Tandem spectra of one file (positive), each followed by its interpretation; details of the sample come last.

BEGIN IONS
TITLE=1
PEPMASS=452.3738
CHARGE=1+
452.373 41 C27H50NO4+ precursor
273.257 3
144.102 5 C7H14NO2+
114.893 4
112.896 14
97.102 5 C7H13+
95.086 3
85.029 100 C4H5O2+
83.086 5 C6H11+
81.071 4
69.071 6 C5H9+
67.065 3
60.082 18 C3H10N+
57.071 3
END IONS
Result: Ion formula C27H50NO4+; adduct and structure open. Likely class: Fatty Acyls. Confidence 1.00. RT = 860 s

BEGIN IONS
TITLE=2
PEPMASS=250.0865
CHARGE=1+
250.086 17 C16H12NO2+ precursor
232.076 100 C16H10NO+
222.091 4 C15H12NO+
204.081 11 C15H10N+
105.034 18 C7H5O+
END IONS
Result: Ion formula C16H12NO2+; adduct and structure open. Confidence 1.00. RT = 866 s

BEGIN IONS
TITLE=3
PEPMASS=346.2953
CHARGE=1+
311.259 70 C19H35O3+
237.222 100 C16H29O+
219.211 59 C16H27+
163.148 10 C12H19+
151.149 8 C11H19+
151.079 6
149.132 24 C11H17+
137.133 12 C10H17+
135.117 61 C10H15+
123.117 24 C9H15+
121.101 72 C9H13+
112.896 7
111.117 7 C8H15+
111.081 7 C7H11O+
109.102 30 C8H13+
107.086 8 C8H11+
97.102 35 C7H13+
97.065 11 C6H9O+
95.086 53 C7H11+
93.070 9 C7H9+
83.086 15 C6H11+
81.071 44 C6H9+
71.086 7 C5H11+
69.071 7 C5H9+
67.055 27 C5H7+
67.006 48
67.005 13
57.071 6 C4H9+
END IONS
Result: Ion formula C19H40NO4+; adduct and structure open. Likely class: Glycerolipids. Confidence 1.00. RT = 869 s

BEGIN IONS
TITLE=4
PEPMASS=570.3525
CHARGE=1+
511.280 22 C25H45NaO7P+
387.286 9
365.305 45 C21H42NaO3+
146.982 100 C2H5NaO4P+
133.086 8
112.896 7
104.107 10 C5H14NO+
95.086 5 C7H11+
89.060 10
86.097 24 C5H12N+
END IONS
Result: Ion C28H54NNaO7P+, likely [M+Na]+ of C28H54NO7P; structure open. Confidence 0.96. RT = 873 s

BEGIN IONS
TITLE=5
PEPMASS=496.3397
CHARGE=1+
478.344 8
313.274 4 C19H37O3+
202.065 15
184.073 100 C5H15NO4P+
141.048 5
128.041 6
127.033 6
104.107 72 C5H14NO+
86.097 9 C5H12N+
END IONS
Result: Fragments are those of a lysophosphatidylcholine. Mass fits LPC 16:0, C24H50NO7P, as [M+H]+. RT = 876 s

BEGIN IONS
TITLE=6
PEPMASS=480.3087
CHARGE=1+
339.289 38
308.294 4
247.243 6 C18H31+
184.073 40 C5H15NO4P+
135.117 6 C10H15+
129.055 5 C6H9O3+
125.000 5 C2H6O4P+
121.101 6 C9H13+
104.107 100 C5H14NO+
97.065 4 C6H9O+
95.086 5 C7H11+
86.097 9 C5H12N+
81.071 3
END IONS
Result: Ion formula C23H47NO7P+; adduct and structure open. Likely class: Glycerophospholipids. Confidence 1.00. RT = 879 s

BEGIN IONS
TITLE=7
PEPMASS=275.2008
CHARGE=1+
275.200 100 C18H27O2+ precursor
257.190 21 C18H25O+
239.180 9 C18H23+
229.159 11 C16H21O+
215.179 16 C16H23+
213.164 12 C16H21+
201.127 6 C14H17O+
187.148 6 C14H19+
183.117 14
173.133 17 C13H17+
161.133 12 C12H17+
157.101 11 C12H13+
147.117 18 C11H15+
145.101 11 C11H13+
133.101 17 C10H13+
131.086 10 C10H11+
123.117 6 C9H15+
119.086 23 C9H11+
117.070 11 C9H9+
109.102 17 C8H13+
105.070 21 C8H9+
95.086 16 C7H11+
91.055 21 C7H7+
85.102 12 C6H13+
81.071 10 C6H9+
71.086 6 C5H11+
67.055 11 C5H7+
57.071 18 C4H9+
END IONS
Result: Ion formula C18H27O2+; adduct and structure open. Confidence 1.00. RT = 890 s

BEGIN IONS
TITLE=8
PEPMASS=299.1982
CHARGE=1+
299.200 36 C18H28NaO2+ precursor
283.045 17
268.263 21
175.148 14 C13H19+
161.133 17 C12H17+
147.186 14
141.128 15 C9H17O+
135.117 19 C10H15+
123.117 16 C9H15+
113.097 77 C7H13O+
112.896 50
111.117 17 C8H15+
111.081 14 C7H11O+
111.044 52 C6H7O2+
109.102 69 C8H13+
107.086 24 C8H11+
101.060 15 C5H9O2+
99.092 20
99.081 17 C6H11O+
97.102 62 C7H13+
95.086 73 C7H11+
85.102 100 C6H13+
83.086 47 C6H11+
81.071 57 C6H9+
71.086 23 C5H11+
69.071 85 C5H9+
67.055 16 C5H7+
57.071 57 C4H9+
END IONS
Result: Ion formula C18H28NaO2+; adduct and structure open. This ion alone may not settle the call. Confidence 0.98. RT = 895 s

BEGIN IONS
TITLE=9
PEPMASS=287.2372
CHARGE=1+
287.237 100 C20H31O+ precursor
269.227 53 C20H29+
243.211 9 C18H27+
213.164 8 C16H21+
203.180 19 C15H23+
199.148 9 C15H19+
189.164 11 C14H21+
187.148 7 C14H19+
185.133 11 C14H17+
175.148 7 C13H19+
175.112 7 C12H15O+
173.133 6 C13H17+
171.117 14 C13H15+
161.096 7 C11H13O+
159.117 5 C12H15+
157.101 11 C12H13+
147.117 7 C11H15+
145.101 8 C11H13+
133.101 8 C10H13+
131.086 14 C10H11+
119.086 6 C9H11+
117.070 9 C9H9+
111.117 9 C8H15+
105.070 16 C8H9+
95.086 5 C7H11+
71.086 7 C5H11+
69.071 7 C5H9+
57.071 8 C4H9+
END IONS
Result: Ion formula C20H31O+; adduct and structure open. Possibly formed in the source. Confidence 1.00. RT = 899 s

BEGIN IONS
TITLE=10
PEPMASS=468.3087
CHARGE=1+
327.289 100
296.295 7
155.010 6 C3H8O5P+
112.896 13
71.086 4
62.061 16 C2H8NO+
57.071 4 C4H9+
END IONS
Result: Lipid: LPE 17:0 (C22H46NO7P, [M+H]+). RT = 902 s

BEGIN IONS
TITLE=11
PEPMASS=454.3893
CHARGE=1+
454.389 40 C27H52NO4+ precursor
144.102 4
85.029 100 C4H5O2+
60.082 17 C3H10N+
END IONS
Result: Level 3: CAR 20:1 | C27H51NO4 | [M+H]+. Double-bond position and branching are not determined. RT = 909 s

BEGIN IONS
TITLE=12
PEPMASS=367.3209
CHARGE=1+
367.321 100 C23H43O3+ precursor
293.284 4
151.148 3 C11H19+
149.133 6 C11H17+
137.133 4 C10H17+
135.117 10 C10H15+
123.117 10 C9H15+
121.102 10 C9H13+
113.096 3 C7H13O+
111.117 13 C8H15+
109.102 24 C8H13+
107.086 6 C8H11+
97.102 30 C7H13+
97.065 5 C6H9O+
95.086 46 C7H11+
93.070 5 C7H9+
85.102 8 C6H13+
85.065 3 C5H9O+
83.086 40 C6H11+
81.071 34 C6H9+
79.055 2 C6H7+
71.086 12 C5H11+
69.071 38 C5H9+
67.055 24 C5H7+
57.071 18 C4H9+
57.034 8 C3H5O+
55.055 15 C4H7+
END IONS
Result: Ion formula C23H43O3+; adduct and structure open. Likely class: Glycerolipids. Confidence 1.00. RT = 913 s

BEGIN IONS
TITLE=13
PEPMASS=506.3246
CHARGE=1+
365.305 85
334.310 23
291.269 7 C20H35O+
273.258 13
240.100 28 C8H19NO5P+
184.074 35 C5H15NO4P+
181.026 23 C5H10O5P+
173.021 10 C3H10O6P+
161.133 8 C12H17+
155.010 9 C3H8O5P+
135.117 8 C10H15+
129.055 15 C6H9O3+
125.000 13 C2H6O4P+
123.117 10 C9H15+
121.102 13 C9H13+
112.896 7
109.102 12 C8H13+
104.107 100 C5H14NO+
97.102 9 C7H13+
97.065 10 C6H9O+
95.086 31 C7H11+
93.070 6 C7H9+
86.097 38 C5H12N+
83.086 11 C6H11+
81.071 19 C6H9+
69.071 12 C5H9+
67.055 9 C5H7+
62.061 36 C2H8NO+
END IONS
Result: Ion formula C25H49NO7P+; adduct and structure open. Likely class: Glycerophospholipids. Confidence 1.00. RT = 922 s

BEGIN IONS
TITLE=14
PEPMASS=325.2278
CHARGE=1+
325.228 17 C21H29N2O+ precursor
233.165 47 C14H21N2O+
233.060 5
223.076 7
114.894 5
112.896 4
91.055 49 C7H7+ benzyl/tropylium
86.097 100 C5H12N+
84.081 7 C5H10N+
END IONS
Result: C21H29N2O, seen as [M]+. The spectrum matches Denatonium, CC[N+](CC)(CC(=O)Nc1c(C)cccc1C)Cc1ccccc1 (MSI level 2). Belongs to Organic acids and derivatives / Carboxylic acids and derivatives. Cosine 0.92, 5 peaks. RT = 926 s

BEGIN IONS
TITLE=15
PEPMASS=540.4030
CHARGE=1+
540.398 6 C27H59NO7P+ precursor
340.321 15
184.074 18 C5H15NO4P+
125.000 4
123.117 4
112.896 6
104.107 100 C5H14NO+
86.097 12 C5H12N+
END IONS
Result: Ion C27H59NO7P+, likely [M+H]+ of C27H58NO7P; structure open. Likely class: Glycerophospholipids. Confidence 0.97. RT = 931 s.
Structure candidates for C27H58NO7P [M+H]+, most likely first: CCCCCCCCCCCCCCCCC(COCC(O)COP(=O)([O-])OCC[N+](C)(C)C)OC (in silico) (12%) | CCCCCCCCCCCCCCCCCC(O)COCC(O)COP(=O)([O-])OCC[N+](C)(C)C (in silico) (4%) | none of these (84%)

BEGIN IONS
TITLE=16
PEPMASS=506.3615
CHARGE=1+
506.361 67 C26H53NO6P+ precursor
365.306 7 C23H41O3+
240.100 23 C8H19NO5P+
184.074 35 C5H15NO4P+
181.026 22 C5H10O5P+
125.000 17 C2H6O4P+
112.896 13
104.107 100 C5H14NO+
86.097 42 C5H12N+
60.082 9 C3H10N+
END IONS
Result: Lipid LPC O-18:2 (C26H52NO6P, [M+H]+); chains and positions are not fixed. Confidence 0.91. RT = 932 s

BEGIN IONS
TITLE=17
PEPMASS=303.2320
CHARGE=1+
303.232 100 C20H31O2+ precursor
285.222 10 C20H29O+
242.239 7
233.153 6
221.154 11 C14H21O2+
207.138 9 C13H19O2+
189.164 8 C14H21+
181.122 6 C11H17O2+
179.107 6 C11H15O2+
175.148 16 C13H19+
161.133 16 C12H17+
149.133 10 C11H17+
149.096 7 C10H13O+
147.117 13 C11H15+
135.117 12 C10H15+
133.101 14 C10H13+
123.117 7 C9H15+
121.102 13 C9H13+
119.086 9 C9H11+
112.896 15
109.102 12 C8H13+
107.086 10 C8H11+
105.070 7 C8H9+
95.086 16 C7H11+
93.070 7 C7H9+
81.071 15 C6H9+
67.055 7 C5H7+
57.071 6 C4H9+
END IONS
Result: Ion formula C20H31O2+; adduct and structure open. Confidence 1.00. RT = 938 s

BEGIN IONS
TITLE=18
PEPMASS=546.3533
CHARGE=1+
487.280 100
341.305 16
146.982 19 C2H5NaO4P+
114.893 3
112.896 5
104.107 88 C5H14NO+
86.097 15 C5H12N+
END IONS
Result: LPC 18:0, C26H54NO7P, [M+Na]+ (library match). The spectrum gives chain length, not branching or attachment site. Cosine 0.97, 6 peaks. RT = 942 s

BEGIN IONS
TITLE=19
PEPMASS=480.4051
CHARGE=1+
480.405 44 C29H54NO4+ precursor
144.102 4 C7H14NO2+
104.107 4
97.102 7 C7H13+
85.029 100 C4H5O2+
83.086 7 C6H11+
69.071 7 C5H9+
60.082 18 C3H10N+
END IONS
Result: Ion formula C29H54NO4+; adduct and structure open. Likely class: Fatty Acyls. Confidence 1.00. RT = 945 s

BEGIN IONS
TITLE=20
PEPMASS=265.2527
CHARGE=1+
265.253 100 C18H33O+ precursor
247.242 51 C18H31+
165.164 8 C12H21+
163.148 12 C12H19+
151.148 10 C11H19+
149.133 26 C11H17+
137.133 9 C10H17+
135.117 38 C10H15+
125.133 7 C9H17+
123.117 18 C9H15+
121.102 32 C9H13+
114.893 8
111.117 32 C8H15+
111.081 12 C7H11O+
109.102 32 C8H13+
107.086 11 C8H11+
97.102 70 C7H13+
97.065 9 C6H9O+
95.086 51 C7H11+
93.070 10 C7H9+
85.102 9 C6H13+
83.086 65 C6H11+
81.071 42 C6H9+
71.086 14 C5H11+
69.071 51 C5H9+
67.055 15 C5H7+
57.071 21 C4H9+
55.055 12 C4H7+
END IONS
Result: Ion formula C18H33O+; adduct and structure open. Likely class: Fatty Acyls. Confidence 0.99. RT = 952 s

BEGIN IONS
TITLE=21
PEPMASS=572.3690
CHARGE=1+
513.296 100 C25H47NaO7P+
469.268 3
367.321 11 C21H44NaO3+
146.982 26 C2H5NaO4P+
112.896 3
104.107 96 C5H14NO+
86.097 18 C5H12N+
END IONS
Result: Ion C28H56NNaO7P+, likely [M+Na]+ of C28H56NO7P; structure open. Likely class: Glycerophospholipids. Confidence 0.98. RT = 952 s

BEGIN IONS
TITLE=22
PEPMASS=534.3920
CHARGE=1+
534.391 4 C28H57NO6P+ precursor
516.382 11 C28H55NO5P+
242.115 4
168.079 100 C5H15NO3P+
104.107 12 C5H14NO+
END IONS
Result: Ion formula C28H57NO6P+; adduct and structure open. Likely class: Glycerophospholipids. Confidence 0.99. RT = 961 s

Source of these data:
Study organism: Bathymodiolus antarcticus|1684310
Mass spectrometer: Q Exactive
Preparation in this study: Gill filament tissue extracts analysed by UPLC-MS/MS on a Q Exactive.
Material: gill filament
Study: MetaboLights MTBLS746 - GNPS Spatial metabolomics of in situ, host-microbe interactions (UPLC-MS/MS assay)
Keywords: GNPS Metabolomics MetaboLights
Accession: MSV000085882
